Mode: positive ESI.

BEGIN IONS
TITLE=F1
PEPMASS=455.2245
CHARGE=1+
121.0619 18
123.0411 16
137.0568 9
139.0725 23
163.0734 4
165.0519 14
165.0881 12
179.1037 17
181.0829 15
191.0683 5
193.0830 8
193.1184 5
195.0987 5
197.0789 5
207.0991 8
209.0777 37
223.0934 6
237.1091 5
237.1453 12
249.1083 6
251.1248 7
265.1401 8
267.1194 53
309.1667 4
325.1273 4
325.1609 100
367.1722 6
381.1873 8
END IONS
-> Likely formula C21H36O9 ([M+Na]+, ion C21H36NaO9+). Retention 6.4 min.
Assigned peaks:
309.1667 C15H26NaO5+ (C6H10O4 lost)
267.1194 C12H20NaO5+ (C9H16O4 lost)
265.1401 C13H22NaO4+ (C8H14O5 lost)
251.1248 C12H20NaO4+
249.1083 C12H18NaO4+
237.1453 C12H22NaO3+
237.1091 C11H18NaO4+
223.0934 C10H16NaO4+
209.0777 C9H14NaO4+
207.0991 C10H16NaO3+
195.0987 C9H16NaO3+
193.1184 C10H18NaO2+
193.0830 C9H14NaO3+
181.0829 C8H14NaO3+
179.1037 C9H16NaO2+
165.0881 C8H14NaO2+
165.0519 C7H10NaO3+
163.0734 C8H12NaO2+
139.0725 C6H12NaO2+
137.0568 C6H10NaO2+
123.0411 C5H8NaO2+
121.0619 C6H10NaO+

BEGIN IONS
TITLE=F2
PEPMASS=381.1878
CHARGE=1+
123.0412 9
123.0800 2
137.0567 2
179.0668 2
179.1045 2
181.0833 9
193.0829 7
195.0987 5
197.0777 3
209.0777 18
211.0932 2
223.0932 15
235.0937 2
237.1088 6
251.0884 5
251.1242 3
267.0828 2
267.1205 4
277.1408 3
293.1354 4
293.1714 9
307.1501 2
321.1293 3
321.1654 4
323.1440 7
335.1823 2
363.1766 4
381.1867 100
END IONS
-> Likely formula C18H30O7 ([M+Na]+, ion C18H30NaO7+). Retention 5.4 min.
Assigned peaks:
381.1867 C18H30NaO7+ precursor
363.1766 C18H28NaO6+ (H2O lost)
335.1823 C17H28NaO5+ (CH2O2 lost)
323.1440 C15H24NaO6+ (C3H6O lost)
321.1654 C16H26NaO5+ (C2H4O2 lost)
321.1293 C15H22NaO6+ (C3H8O lost)
307.1501 C15H24NaO5+ (C3H6O2 lost)
267.0828 C11H16NaO6+ (C7H14O lost)
251.1242 C12H20NaO4+ (C6H10O3 lost)
251.0884 C11H16NaO5+ (C7H14O2 lost)
237.1088 C11H18NaO4+ (C7H12O3 lost)
235.0937 C11H16NaO4+ (C7H14O3 lost)
223.0932 C10H16NaO4+ (C8H14O3 lost)
211.0932 C9H16NaO4+ (C9H14O3 lost)
209.0777 C9H14NaO4+ (C9H16O3 lost)
197.0777 C8H14NaO4+ (C10H16O3 lost)
195.0987 C9H16NaO3+ (C9H14O4 lost)
193.0829 C9H14NaO3+ (C9H16O4 lost)
181.0833 C8H14NaO3+
179.1045 C9H16NaO2+
179.0668 C8H12NaO3+
137.0567 C6H10NaO2+
123.0412 C5H8NaO2+

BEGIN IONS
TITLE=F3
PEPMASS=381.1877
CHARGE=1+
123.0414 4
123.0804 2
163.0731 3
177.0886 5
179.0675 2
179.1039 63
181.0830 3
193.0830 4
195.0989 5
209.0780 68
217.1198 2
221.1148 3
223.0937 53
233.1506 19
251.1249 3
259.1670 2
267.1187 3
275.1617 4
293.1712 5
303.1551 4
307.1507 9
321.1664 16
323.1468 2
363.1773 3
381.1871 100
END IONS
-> Likely formula C18H30O7 ([M+Na]+, ion C18H30NaO7+). Retention 6.3 min.
Assigned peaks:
381.1871 C18H30NaO7+ precursor
363.1773 C18H28NaO6+ (H2O lost)
321.1664 C16H26NaO5+ (C2H4O2 lost)
303.1551 C16H24NaO4+ (C2H6O3 lost)
293.1712 C15H26NaO4+ (C3H4O3 lost)
233.1506 C13H22NaO2+ (C5H8O5 lost)
223.0937 C10H16NaO4+ (C8H14O3 lost)
209.0780 C9H14NaO4+ (C9H16O3 lost)
195.0989 C9H16NaO3+ (C9H14O4 lost)
193.0830 C9H14NaO3+ (C9H16O4 lost)
179.1039 C9H16NaO2+
177.0886 C9H14NaO2+
163.0731 C8H12NaO2+
123.0414 C5H8NaO2+

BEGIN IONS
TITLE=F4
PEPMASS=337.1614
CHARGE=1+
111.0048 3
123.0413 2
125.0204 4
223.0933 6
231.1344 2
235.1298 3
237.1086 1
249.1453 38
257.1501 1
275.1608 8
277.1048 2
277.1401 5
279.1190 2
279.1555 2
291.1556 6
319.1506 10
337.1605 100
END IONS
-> Likely formula C16H26O6 ([M+Na]+, ion C16H26NaO6+). Retention 5.2 min.
Assigned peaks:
337.1605 C16H26NaO6+ precursor
319.1506 C16H24NaO5+ (H2O lost)
291.1556 C15H24NaO4+ (CH2O2 lost)
279.1555 C14H24NaO4+ (C2H2O2 lost)
279.1190 C13H20NaO5+ (C3H6O lost)
277.1401 C14H22NaO4+ (C2H4O2 lost)
277.1048 C13H18NaO5+ (C3H8O lost)
275.1608 C15H24NaO3+ (CH2O3 lost)
249.1453 C13H22NaO3+ (C3H4O3 lost)
235.1298 C12H20NaO3+ (C4H6O3 lost)
231.1344 C13H20NaO2+ (C3H6O4 lost)
223.0933 C10H16NaO4+ (C6H10O2 lost)
125.0204 C4H6NaO3+
111.0048 C3H4NaO3+

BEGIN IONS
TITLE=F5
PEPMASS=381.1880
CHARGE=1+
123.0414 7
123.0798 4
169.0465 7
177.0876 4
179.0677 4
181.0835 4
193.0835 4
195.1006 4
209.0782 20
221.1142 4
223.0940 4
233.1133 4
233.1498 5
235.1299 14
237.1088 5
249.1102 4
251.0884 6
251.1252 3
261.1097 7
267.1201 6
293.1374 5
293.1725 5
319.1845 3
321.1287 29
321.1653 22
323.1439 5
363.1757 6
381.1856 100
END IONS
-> Likely formula C18H30O7 ([M+Na]+, ion C18H30NaO7+). Retention 5.9 min.
Assigned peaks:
381.1856 C18H30NaO7+ precursor
363.1757 C18H28NaO6+ (H2O lost)
323.1439 C15H24NaO6+ (C3H6O lost)
321.1653 C16H26NaO5+ (C2H4O2 lost)
321.1287 C15H22NaO6+ (C3H8O lost)
319.1845 C17H28NaO4+ (CH2O3 lost)
293.1374 C16H21O5+ (C2H9NaO2 lost)
251.0884 C11H16NaO5+ (C7H14O2 lost)
249.1102 C12H18NaO4+ (C6H12O3 lost)
237.1088 C11H18NaO4+ (C7H12O3 lost)
235.1299 C12H20NaO3+ (C6H10O4 lost)
233.1498 C13H22NaO2+ (C5H8O5 lost)
233.1133 C12H18NaO3+ (C6H12O4 lost)
221.1142 C11H18NaO3+ (C7H12O4 lost)
209.0782 C9H14NaO4+ (C9H16O3 lost)
195.1006 C11H15O3+ (C7H15NaO4 lost)
193.0835 C9H14NaO3+ (C9H16O4 lost)
181.0835 C8H14NaO3+
179.0677 C8H12NaO3+
177.0876 C9H14NaO2+
169.0465 C6H10NaO4+
123.0414 C5H8NaO2+

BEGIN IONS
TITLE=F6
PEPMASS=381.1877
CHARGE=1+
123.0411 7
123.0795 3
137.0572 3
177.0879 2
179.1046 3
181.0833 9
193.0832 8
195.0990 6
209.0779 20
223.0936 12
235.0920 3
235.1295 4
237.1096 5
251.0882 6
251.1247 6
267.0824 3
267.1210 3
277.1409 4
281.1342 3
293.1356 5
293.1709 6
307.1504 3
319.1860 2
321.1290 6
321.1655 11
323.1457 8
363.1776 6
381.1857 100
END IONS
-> Likely formula C18H30O7 ([M+Na]+, ion C18H30NaO7+). Retention 5.6 min.
Assigned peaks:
381.1857 C18H30NaO7+ precursor
363.1776 C18H28NaO6+ (H2O lost)
321.1655 C16H26NaO5+ (C2H4O2 lost)
321.1290 C15H22NaO6+ (C3H8O lost)
319.1860 C17H28NaO4+ (CH2O3 lost)
293.1709 C15H26NaO4+ (C3H4O3 lost)
281.1342 C13H22NaO5+ (C5H8O2 lost)
267.0824 C11H16NaO6+ (C7H14O lost)
251.1247 C12H20NaO4+ (C6H10O3 lost)
251.0882 C11H16NaO5+ (C7H14O2 lost)
235.1295 C12H20NaO3+ (C6H10O4 lost)
235.0920 C11H16NaO4+ (C7H14O3 lost)
223.0936 C10H16NaO4+ (C8H14O3 lost)
209.0779 C9H14NaO4+ (C9H16O3 lost)
195.0990 C9H16NaO3+ (C9H14O4 lost)
193.0832 C9H14NaO3+ (C9H16O4 lost)
181.0833 C8H14NaO3+
177.0879 C9H14NaO2+
137.0572 C6H10NaO2+
123.0411 C5H8NaO2+

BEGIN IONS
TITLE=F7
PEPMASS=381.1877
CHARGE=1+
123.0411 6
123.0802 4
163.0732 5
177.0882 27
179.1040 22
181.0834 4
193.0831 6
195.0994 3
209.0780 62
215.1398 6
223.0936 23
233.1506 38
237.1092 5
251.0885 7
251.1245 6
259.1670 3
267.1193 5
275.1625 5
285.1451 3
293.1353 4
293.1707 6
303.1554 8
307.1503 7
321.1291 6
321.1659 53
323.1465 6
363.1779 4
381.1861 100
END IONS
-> Likely formula C18H30O7 ([M+Na]+, ion C18H30NaO7+). Retention 6.1 min.
Assigned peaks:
381.1861 C18H30NaO7+ precursor
363.1779 C18H28NaO6+ (H2O lost)
321.1659 C16H26NaO5+ (C2H4O2 lost)
321.1291 C15H22NaO6+ (C3H8O lost)
307.1503 C15H24NaO5+ (C3H6O2 lost)
303.1554 C16H24NaO4+ (C2H6O3 lost)
293.1707 C15H26NaO4+ (C3H4O3 lost)
267.1193 C12H20NaO5+ (C6H10O2 lost)
251.1245 C12H20NaO4+ (C6H10O3 lost)
251.0885 C11H16NaO5+ (C7H14O2 lost)
237.1092 C11H18NaO4+ (C7H12O3 lost)
233.1506 C13H22NaO2+ (C5H8O5 lost)
223.0936 C10H16NaO4+ (C8H14O3 lost)
215.1398 C13H20NaO+ (C5H10O6 lost)
209.0780 C9H14NaO4+ (C9H16O3 lost)
193.0831 C9H14NaO3+ (C9H16O4 lost)
181.0834 C8H14NaO3+
179.1040 C9H16NaO2+
177.0882 C9H14NaO2+
163.0732 C8H12NaO2+
123.0411 C5H8NaO2+

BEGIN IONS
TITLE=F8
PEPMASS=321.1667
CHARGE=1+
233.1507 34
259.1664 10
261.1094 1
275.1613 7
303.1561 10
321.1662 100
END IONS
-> Likely formula C16H26O5 ([M+Na]+, ion C16H26NaO5+). Retention 6.2 min.
Chance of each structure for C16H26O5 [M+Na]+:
CC1CCC2(C)C(C)C(O)OC3OC4(C)CCC1C32OO4: 0.20
CC1CCC2C(C)C(O)OC3OC4(C)CCC1C32COO4: 0.05
CC1CCC2C(C)C(O)OC3OC4(C)CCCC1C32OO4: 0.05
something else: 0.70
Assigned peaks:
321.1662 C16H26NaO5+ precursor
303.1561 C16H24NaO4+ (H2O lost)
275.1613 C15H24NaO3+ (CH2O2 lost)
259.1664 C15H24NaO2+ (CH2O3 lost)
233.1507 C13H22NaO2+ (C3H4O3 lost)

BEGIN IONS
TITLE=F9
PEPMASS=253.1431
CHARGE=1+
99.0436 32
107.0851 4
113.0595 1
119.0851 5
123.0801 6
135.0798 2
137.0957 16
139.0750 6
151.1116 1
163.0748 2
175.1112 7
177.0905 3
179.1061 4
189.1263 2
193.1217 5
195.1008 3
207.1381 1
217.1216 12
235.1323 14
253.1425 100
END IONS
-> Ion formula C14H21O4+; adduct and structure open. Retention 5.5 min.
Assigned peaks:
253.1425 C14H21O4+ precursor
235.1323 C14H19O3+ (H2O lost)
217.1216 C14H17O2+ (2 H2O lost)
207.1381 C13H19O2+ (CH2O2 lost)
195.1008 C11H15O3+ (C3H6O lost)
193.1217 C12H17O2+ (C2H4O2 lost)
189.1263 C13H17O+ (CH2O2 + H2O lost)
179.1061 C11H15O2+ (C3H6O2 lost)
177.0905 C11H13O2+ (C3H8O2 lost)
175.1112 C12H15O+ (C2H6O3 lost)
163.0748 C10H11O2+ (C4H10O2 lost)
139.0750 C8H11O2+ (C6H10O2 lost)
137.0957 C9H13O+ (C5H8O3 lost)
135.0798 C9H11O+ (C5H10O3 lost)
119.0851 C9H11+ (C5H10O4 lost)
107.0851 C8H11+ (C6H10O4 lost)
99.0436 C5H7O2+ (C9H14O2 lost)

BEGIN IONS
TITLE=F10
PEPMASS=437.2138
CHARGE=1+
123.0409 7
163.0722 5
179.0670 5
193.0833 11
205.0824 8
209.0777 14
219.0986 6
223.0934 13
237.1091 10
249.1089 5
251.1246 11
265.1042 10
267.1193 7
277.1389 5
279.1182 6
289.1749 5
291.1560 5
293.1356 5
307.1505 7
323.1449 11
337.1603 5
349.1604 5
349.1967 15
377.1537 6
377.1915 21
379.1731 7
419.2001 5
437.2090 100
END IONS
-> Ion formula C21H34NaO8+; adduct and structure open. This ion alone may not settle the call. Retention 6.4 min.
Assigned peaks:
437.2090 C21H34NaO8+ precursor
419.2001 C21H32NaO7+ (H2O lost)
377.1915 C19H30NaO6+ (C2H4O2 lost)
377.1537 C18H26NaO7+ (C3H8O lost)
349.1967 C18H30NaO5+ (C3H4O3 lost)
349.1604 C17H26NaO6+ (C4H8O2 lost)
337.1603 C16H26NaO6+ (C5H8O2 lost)
323.1449 C15H24NaO6+ (C6H10O2 lost)
291.1560 C15H24NaO4+ (C6H10O4 lost)
289.1749 C16H26NaO3+ (C5H8O5 lost)
279.1182 C13H20NaO5+ (C8H14O3 lost)
277.1389 C14H22NaO4+ (C7H12O4 lost)
267.1193 C12H20NaO5+ (C9H14O3 lost)
251.1246 C12H20NaO4+ (C9H14O4 lost)
249.1089 C12H18NaO4+ (C9H16O4 lost)
237.1091 C11H18NaO4+
223.0934 C10H16NaO4+
219.0986 C11H16NaO3+
209.0777 C9H14NaO4+
205.0824 C10H14NaO3+
193.0833 C9H14NaO3+
179.0670 C8H12NaO3+
163.0722 C8H12NaO2+
123.0409 C5H8NaO2+

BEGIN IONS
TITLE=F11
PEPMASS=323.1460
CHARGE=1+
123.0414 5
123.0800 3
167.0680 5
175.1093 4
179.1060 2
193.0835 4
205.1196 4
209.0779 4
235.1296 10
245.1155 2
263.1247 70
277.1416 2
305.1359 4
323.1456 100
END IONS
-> Likely formula C15H24O6 ([M+Na]+, ion C15H24NaO6+). Retention 5.6 min.
Assigned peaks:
323.1456 C15H24NaO6+ precursor
305.1359 C15H22NaO5+ (H2O lost)
263.1247 C13H20NaO4+ (C2H4O2 lost)
235.1296 C12H20NaO3+ (C3H4O3 lost)
209.0779 C9H14NaO4+ (C6H10O2 lost)
205.1196 C11H18NaO2+ (C4H6O4 lost)
193.0835 C9H14NaO3+ (C6H10O3 lost)
175.1093 C10H16NaO+ (C5H8O5 lost)
167.0680 C7H12NaO3+ (C8H12O3 lost)
123.0414 C5H8NaO2+

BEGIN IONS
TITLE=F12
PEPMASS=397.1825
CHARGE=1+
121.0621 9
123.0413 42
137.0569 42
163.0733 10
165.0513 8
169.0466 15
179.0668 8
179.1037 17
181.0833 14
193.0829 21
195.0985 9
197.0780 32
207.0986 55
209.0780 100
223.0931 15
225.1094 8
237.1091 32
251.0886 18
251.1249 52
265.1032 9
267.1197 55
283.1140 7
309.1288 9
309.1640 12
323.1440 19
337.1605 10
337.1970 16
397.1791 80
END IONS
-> Likely formula C18H30O8 ([M+Na]+, ion C18H30NaO8+). Retention 5.8 min.
Assigned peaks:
397.1791 C18H30NaO8+ precursor
337.1605 C16H26NaO6+ (C2H4O2 lost)
323.1440 C15H24NaO6+ (C3H6O2 lost)
309.1640 C15H26NaO5+ (C3H4O3 lost)
309.1288 C14H22NaO6+ (C4H8O2 lost)
283.1140 C12H20NaO6+ (C6H10O2 lost)
265.1032 C12H18NaO5+ (C6H12O3 lost)
251.1249 C12H20NaO4+ (C6H10O4 lost)
251.0886 C11H16NaO5+ (C7H14O3 lost)
237.1091 C11H18NaO4+ (C7H12O4 lost)
225.1094 C10H18NaO4+ (C8H12O4 lost)
223.0931 C10H16NaO4+ (C8H14O4 lost)
209.0780 C9H14NaO4+ (C9H16O4 lost)
207.0986 C10H16NaO3+ (C8H14O5 lost)
197.0780 C8H14NaO4+
195.0985 C9H16NaO3+
193.0829 C9H14NaO3+
181.0833 C8H14NaO3+
179.1037 C9H16NaO2+
179.0668 C8H12NaO3+
169.0466 C6H10NaO4+
165.0513 C7H10NaO3+
163.0733 C8H12NaO2+
137.0569 C6H10NaO2+
123.0413 C5H8NaO2+
121.0621 C6H10NaO+

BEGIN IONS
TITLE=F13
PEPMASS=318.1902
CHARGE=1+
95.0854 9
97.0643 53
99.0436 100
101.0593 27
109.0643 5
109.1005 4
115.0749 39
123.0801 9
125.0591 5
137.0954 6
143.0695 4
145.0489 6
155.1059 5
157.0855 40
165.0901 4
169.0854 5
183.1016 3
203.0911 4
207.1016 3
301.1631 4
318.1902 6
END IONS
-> Ion formula C15H28NO6+; adduct and structure open. Retention 5.4 min.
Assigned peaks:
318.1902 C15H28NO6+ precursor
301.1631 C15H25O6+ (NH3 lost)
169.0854 C9H13O3+ (C6H15NO3 lost)
157.0855 C8H13O3+ (C7H15NO3 lost)
155.1059 C9H15O2+ (C6H13NO4 lost)
145.0489 C6H9O4+ (C9H19NO2 lost)
137.0954 C9H13O+ (C6H15NO5 lost)
125.0591 C7H9O2+ (C8H19NO4 lost)
115.0749 C6H11O2+
109.0643 C7H9O+
101.0593 C5H9O2+
99.0436 C5H7O2+
97.0643 C6H9O+
95.0854 C7H11+

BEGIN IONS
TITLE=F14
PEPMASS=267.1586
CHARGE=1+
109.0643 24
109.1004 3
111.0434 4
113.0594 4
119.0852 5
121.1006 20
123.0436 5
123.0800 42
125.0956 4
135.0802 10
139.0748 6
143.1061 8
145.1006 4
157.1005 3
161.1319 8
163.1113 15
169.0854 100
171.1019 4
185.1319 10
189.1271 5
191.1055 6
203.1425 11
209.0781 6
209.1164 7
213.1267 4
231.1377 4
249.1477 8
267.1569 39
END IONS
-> Ion formula C15H23O4+; adduct and structure open. Retention 6.2 min.
Assigned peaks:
267.1569 C15H23O4+ precursor
249.1477 C15H21O3+ (H2O lost)
231.1377 C15H19O2+ (2 H2O lost)
213.1267 C15H17O+ (3 H2O lost)
209.1164 C12H17O3+ (C3H6O lost)
203.1425 C14H19O+ (CH2O2 + H2O lost)
191.1055 C12H15O2+ (C3H8O2 lost)
189.1271 C13H17O+ (C2H6O3 lost)
185.1319 C14H17+ (CH6O4 lost)
171.1019 C9H15O3+ (C6H8O lost)
169.0854 C9H13O3+ (C6H10O lost)
163.1113 C11H15O+ (C4H8O3 lost)
161.1319 C12H17+ (C3H6O4 lost)
145.1006 C11H13+ (C4H10O4 lost)
143.1061 C8H15O2+ (C7H8O2 lost)
139.0748 C8H11O2+ (C7H12O2 lost)
135.0802 C9H11O+ (C6H12O3 lost)
123.0436 C7H7O2+ (C8H16O2 lost)
121.1006 C9H13+ (C6H10O4 lost)
119.0852 C9H11+ (C6H12O4 lost)
113.0594 C6H9O2+ (C9H14O2 lost)
109.0643 C7H9O+ (C8H14O3 lost)

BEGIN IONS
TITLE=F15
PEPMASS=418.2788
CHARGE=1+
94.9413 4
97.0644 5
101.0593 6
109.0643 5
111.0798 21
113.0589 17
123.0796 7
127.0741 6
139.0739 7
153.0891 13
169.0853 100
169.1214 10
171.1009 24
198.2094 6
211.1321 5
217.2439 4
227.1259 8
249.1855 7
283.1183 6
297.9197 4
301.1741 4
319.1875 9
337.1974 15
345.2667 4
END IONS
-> Likely formula C21H36O7 ([M+NH4]+, ion C21H40NO7+). Retention 5.1 min.
Assigned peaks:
337.1974 C19H29O5+ (C2H11NO2 lost)
319.1875 C19H27O4+ (C2H13NO3 lost)
227.1259 C12H19O4+ (C9H21NO3 lost)
211.1321 C12H19O3+
171.1009 C9H15O3+
169.1214 C10H17O2+
169.0853 C9H13O3+
139.0739 C8H11O2+
127.0741 C7H11O2+
113.0589 C6H9O2+
111.0798 C7H11O+
109.0643 C7H9O+
101.0593 C5H9O2+
97.0644 C6H9O+

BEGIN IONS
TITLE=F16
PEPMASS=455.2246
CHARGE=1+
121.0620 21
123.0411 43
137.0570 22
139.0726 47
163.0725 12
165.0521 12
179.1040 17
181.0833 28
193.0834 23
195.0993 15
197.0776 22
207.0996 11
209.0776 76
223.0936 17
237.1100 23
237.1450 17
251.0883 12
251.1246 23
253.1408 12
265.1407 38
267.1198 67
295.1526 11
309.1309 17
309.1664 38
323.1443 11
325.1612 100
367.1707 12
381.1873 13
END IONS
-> Likely formula C21H36O9 ([M+Na]+, ion C21H36NaO9+). Retention 6.2 min.
Assigned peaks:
367.1707 C17H28NaO7+ (C4H8O2 lost)
323.1443 C15H24NaO6+ (C6H12O3 lost)
309.1664 C15H26NaO5+ (C6H10O4 lost)
309.1309 C14H22NaO6+ (C7H14O3 lost)
251.1246 C12H20NaO4+
251.0883 C11H16NaO5+
237.1450 C12H22NaO3+
223.0936 C10H16NaO4+
209.0776 C9H14NaO4+
197.0776 C8H14NaO4+
193.0834 C9H14NaO3+
181.0833 C8H14NaO3+
179.1040 C9H16NaO2+
165.0521 C7H10NaO3+
163.0725 C8H12NaO2+
139.0726 C6H12NaO2+
137.0570 C6H10NaO2+
123.0411 C5H8NaO2+
121.0620 C6H10NaO+

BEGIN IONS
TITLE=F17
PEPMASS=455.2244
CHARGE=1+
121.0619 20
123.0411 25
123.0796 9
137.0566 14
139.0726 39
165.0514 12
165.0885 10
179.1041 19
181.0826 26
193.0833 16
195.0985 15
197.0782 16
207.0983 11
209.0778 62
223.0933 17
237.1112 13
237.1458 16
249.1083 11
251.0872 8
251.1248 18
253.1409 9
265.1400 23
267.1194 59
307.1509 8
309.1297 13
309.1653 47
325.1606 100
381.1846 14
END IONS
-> Likely formula C21H36O9 ([M+Na]+, ion C21H36NaO9+). Retention 6.2 min.
Assigned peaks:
381.1846 C18H30NaO7+ (C3H6O2 lost)
325.1606 C15H26NaO6+ (C6H10O3 lost)
309.1653 C15H26NaO5+ (C6H10O4 lost)
309.1297 C14H22NaO6+ (C7H14O3 lost)
307.1509 C15H24NaO5+ (C6H12O4 lost)
267.1194 C12H20NaO5+ (C9H16O4 lost)
265.1400 C13H22NaO4+ (C8H14O5 lost)
251.0872 C11H16NaO5+
249.1083 C12H18NaO4+
237.1112 C13H17O4+
223.0933 C10H16NaO4+
209.0778 C9H14NaO4+
207.0983 C10H16NaO3+
197.0782 C8H14NaO4+
195.0985 C9H16NaO3+
193.0833 C9H14NaO3+
181.0826 C8H14NaO3+
179.1041 C9H16NaO2+
165.0885 C8H14NaO2+
165.0514 C7H10NaO3+
139.0726 C6H12NaO2+
137.0566 C6H10NaO2+
123.0411 C5H8NaO2+
121.0619 C6H10NaO+

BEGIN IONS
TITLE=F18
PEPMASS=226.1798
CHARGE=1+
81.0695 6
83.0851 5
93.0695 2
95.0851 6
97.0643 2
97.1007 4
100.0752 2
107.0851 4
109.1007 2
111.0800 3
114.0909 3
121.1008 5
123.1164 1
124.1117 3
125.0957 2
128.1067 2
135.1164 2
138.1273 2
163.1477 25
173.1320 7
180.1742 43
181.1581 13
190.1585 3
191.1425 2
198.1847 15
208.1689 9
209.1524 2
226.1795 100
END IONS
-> Ion formula C13H24NO2+; adduct and structure open. Retention 6.4 min.
Assigned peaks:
226.1795 C13H24NO2+ precursor
209.1524 C13H21O2+ (NH3 lost)
208.1689 C13H22NO+ (H2O lost)
198.1847 C12H24NO+ (CO lost)
191.1425 C13H19O+ (H2O + NH3 lost)
190.1585 C13H20N+ (2 H2O lost)
181.1581 C12H21O+ (CH3NO lost)
180.1742 C12H22N+ (CH2O2 lost)
173.1320 C13H17+ (2 H2O + NH3 lost)
163.1477 C12H19+ (CH5NO2 lost)
138.1273 C9H16N+ (C4H8O2 lost)
128.1067 C7H14NO+ (C6H10O lost)
125.0957 C8H13O+ (C5H11NO lost)
124.1117 C8H14N+ (C5H10O2 lost)
121.1008 C9H13+ (C4H11NO2 lost)
114.0909 C6H12NO+ (C7H12O lost)
111.0800 C7H11O+ (C6H13NO lost)
109.1007 C8H13+ (C5H11NO2 lost)
107.0851 C8H11+ (C5H13NO2 lost)
100.0752 C5H10NO+ (C8H14O lost)
97.1007 C7H13+ (C6H11NO2 lost)
97.0643 C6H9O+ (C7H15NO lost)
95.0851 C7H11+ (C6H13NO2 lost)
93.0695 C7H9+ (C6H15NO2 lost)
83.0851 C6H11+ (C7H13NO2 lost)
81.0695 C6H9+ (C7H15NO2 lost)

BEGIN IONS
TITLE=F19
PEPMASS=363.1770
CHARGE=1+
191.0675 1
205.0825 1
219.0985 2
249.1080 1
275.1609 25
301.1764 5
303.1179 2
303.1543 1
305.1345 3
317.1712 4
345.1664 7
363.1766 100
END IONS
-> Likely formula C18H28O6 ([M+Na]+, ion C18H28NaO6+). Retention 5.8 min.
Assigned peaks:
363.1766 C18H28NaO6+ precursor
345.1664 C18H26NaO5+ (H2O lost)
317.1712 C17H26NaO4+ (CH2O2 lost)
305.1345 C15H22NaO5+ (C3H6O lost)
303.1179 C15H20NaO5+ (C3H8O lost)
301.1764 C17H26NaO3+ (CH2O3 lost)
219.0985 C11H16NaO3+ (C7H12O3 lost)
205.0825 C10H14NaO3+ (C8H14O3 lost)
191.0675 C9H12NaO3+ (C9H16O3 lost)

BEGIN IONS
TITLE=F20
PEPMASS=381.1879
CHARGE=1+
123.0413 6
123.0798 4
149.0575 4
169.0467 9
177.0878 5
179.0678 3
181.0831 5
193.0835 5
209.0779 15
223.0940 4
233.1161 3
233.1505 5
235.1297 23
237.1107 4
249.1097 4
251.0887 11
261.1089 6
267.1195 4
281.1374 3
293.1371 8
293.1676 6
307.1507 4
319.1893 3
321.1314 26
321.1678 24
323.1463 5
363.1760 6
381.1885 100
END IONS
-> Likely formula C18H30O7 ([M+Na]+, ion C18H30NaO7+). Retention 5.8 min.
Assigned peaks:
381.1885 C18H30NaO7+ precursor
363.1760 C18H28NaO6+ (H2O lost)
321.1314 C15H22NaO6+ (C3H8O lost)
293.1371 C16H21O5+ (C2H9NaO2 lost)
281.1374 C15H21O5+ (C3H9NaO2 lost)
267.1195 C12H20NaO5+ (C6H10O2 lost)
261.1089 C13H18NaO4+ (C5H12O3 lost)
251.0887 C11H16NaO5+ (C7H14O2 lost)
249.1097 C12H18NaO4+ (C6H12O3 lost)
237.1107 C13H17O4+ (C5H13NaO3 lost)
235.1297 C12H20NaO3+ (C6H10O4 lost)
233.1505 C13H22NaO2+ (C5H8O5 lost)
209.0779 C9H14NaO4+ (C9H16O3 lost)
193.0835 C9H14NaO3+ (C9H16O4 lost)
181.0831 C8H14NaO3+
179.0678 C8H12NaO3+
177.0878 C9H14NaO2+
169.0467 C6H10NaO4+
149.0575 C7H10NaO2+
123.0413 C5H8NaO2+

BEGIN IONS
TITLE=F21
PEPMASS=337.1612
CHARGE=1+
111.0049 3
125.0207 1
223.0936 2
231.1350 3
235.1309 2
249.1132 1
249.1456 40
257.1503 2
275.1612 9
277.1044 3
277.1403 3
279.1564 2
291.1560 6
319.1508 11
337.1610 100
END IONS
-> Likely formula C16H26O6 ([M+Na]+, ion C16H26NaO6+). Retention 5.1 min.
Assigned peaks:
337.1610 C16H26NaO6+ precursor
319.1508 C16H24NaO5+ (H2O lost)
291.1560 C15H24NaO4+ (CH2O2 lost)
277.1403 C14H22NaO4+ (C2H4O2 lost)
277.1044 C13H18NaO5+ (C3H8O lost)
275.1612 C15H24NaO3+ (CH2O3 lost)
257.1503 C15H22NaO2+ (CH4O4 lost)
249.1456 C13H22NaO3+ (C3H4O3 lost)
231.1350 C13H20NaO2+ (C3H6O4 lost)
223.0936 C10H16NaO4+ (C6H10O2 lost)
111.0049 C3H4NaO3+

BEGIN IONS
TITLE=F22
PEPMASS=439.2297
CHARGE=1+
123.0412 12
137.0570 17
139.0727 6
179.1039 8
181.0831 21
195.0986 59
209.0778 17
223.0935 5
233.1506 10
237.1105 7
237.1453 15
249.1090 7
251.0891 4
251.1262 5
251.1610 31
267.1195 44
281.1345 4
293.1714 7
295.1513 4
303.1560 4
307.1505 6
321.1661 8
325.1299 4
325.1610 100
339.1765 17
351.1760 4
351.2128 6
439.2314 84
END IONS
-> Likely formula C21H36O8 ([M+Na]+, ion C21H36NaO8+). Retention 5.7 min.
Assigned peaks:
439.2314 C21H36NaO8+ precursor
351.1760 C17H28NaO6+ (C4H8O2 lost)
307.1505 C15H24NaO5+ (C6H12O3 lost)
293.1714 C15H26NaO4+ (C6H10O4 lost)
281.1345 C13H22NaO5+ (C8H14O3 lost)
267.1195 C12H20NaO5+ (C9H16O3 lost)
251.1610 C13H24NaO3+ (C8H12O5 lost)
251.0891 C11H16NaO5+ (C10H20O3 lost)
249.1090 C12H18NaO4+ (C9H18O4 lost)
237.1453 C12H22NaO3+
233.1506 C13H22NaO2+
223.0935 C10H16NaO4+
209.0778 C9H14NaO4+
195.0986 C9H16NaO3+
181.0831 C8H14NaO3+
179.1039 C9H16NaO2+
139.0727 C6H12NaO2+
137.0570 C6H10NaO2+
123.0412 C5H8NaO2+

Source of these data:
MS platform: LTQ Orbitrap Elite
Sample: run type: standard; material: sea spray aerosol on filter
Study: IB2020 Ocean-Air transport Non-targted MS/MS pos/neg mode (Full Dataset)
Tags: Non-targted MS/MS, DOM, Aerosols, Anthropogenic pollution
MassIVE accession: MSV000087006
